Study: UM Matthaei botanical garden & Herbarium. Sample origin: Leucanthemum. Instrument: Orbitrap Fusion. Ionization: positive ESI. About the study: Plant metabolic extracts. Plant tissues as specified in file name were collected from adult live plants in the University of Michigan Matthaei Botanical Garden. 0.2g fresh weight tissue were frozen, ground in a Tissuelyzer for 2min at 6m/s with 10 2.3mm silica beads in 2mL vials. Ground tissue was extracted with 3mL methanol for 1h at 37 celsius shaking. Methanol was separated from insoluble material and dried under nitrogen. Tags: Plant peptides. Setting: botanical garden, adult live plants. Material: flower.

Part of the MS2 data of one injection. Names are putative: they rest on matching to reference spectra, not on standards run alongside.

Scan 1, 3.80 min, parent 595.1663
    325.0702 / 62 = C18H13O6+
    337.0700 / 38 = C19H13O6+
    355.0807 / 38 = C19H15O7+
    379.0806 / 77
    391.0803 / 30
    403.0804 / 28
    409.0911 / 63
    421.0910 / 41
    427.1020 / 61 = C22H19O9+
    439.1016 / 49
    457.1124 / 100 = C23H21O10+
    481.1119 / 37 = C25H21O10+
    523.1230 / 24 = C27H23O11+ (loss of H8O4)
    541.1335 / 26 = C27H25O12+ (loss of 3 H2O)
Best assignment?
Putatively Vicenin 2 (C27H30O15, [M+H]+): O=c1cc(-c2ccc(O)cc2)oc2c(C3OC(CO)C(O)C(O)C3O)c(O)c(C3OC(CO)C(O)C(O)C3O)c(O)c12. Compound class: Phenylpropanoids and polyketides > Flavonoids.

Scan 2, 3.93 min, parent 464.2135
    85.0288 / 74 = C4H5O2+
    91.0394 / 6 = C3H7O3+
    97.0288 / 21 = C5H5O2+
    109.0285 / 5 = C6H5O2+
    127.0390 / 37 = C6H7O3+
    142.1228 / 6
    145.0493 / 100 = C6H9O4+
    163.0598 / 39 = C6H11O5+
    285.1327 / 7 = C14H21O6+
    314.0733 / 6 = C9H16NO11+
    325.1120 / 5 = C12H21O10+
    334.7479 / 4
    334.7841 / 8
    368.0810 / 4
Annotation?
The ion is C20H34NO11+. Likely class: Organooxygen compounds.

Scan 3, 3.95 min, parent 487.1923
    87.0445 / 5 = C4H7O2+
    97.0287 / 6 = C5H5O2+
    115.0391 / 12 = C5H7O3+
    130.0650 / 9 = C9H8N+
    133.0495 / 12 = C5H9O4+
    172.0754 / 9 = C11H10NO+
    176.0703 / 100 = C10H10NO2+
    218.0808 / 35 = C12H12NO3+
    242.0800 / 4 = C14H12NO3+
    302.1013 / 4
    320.1120 / 7 = C16H18NO6+
    338.1228 / 7 = C16H20NO7+
What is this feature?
C21H31N2O11+; most likely C21H27NO11 as [M+NH4]+. No structure assigned. Likely class: Nucleoside and nucleotide analogues.
Chance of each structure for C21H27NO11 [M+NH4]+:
  O=C(O)Cc1cn(C2OC(COC3OCC(O)(CO)C3O)C(O)C(O)C2O)c2ccccc12 (in silico), p=5%
  O=C(O)Cc1cn(C2OCC(O)C(O)C2OC2OC(CO)C(O)C(O)C2O)c2ccccc12, p=5%
  O=C(O)Cc1cn(C2OC(CO)C(O)C(O)C2OC2OCC(O)(CO)C2O)c2ccccc12 (in silico), p=3%
  not listed, p=87%
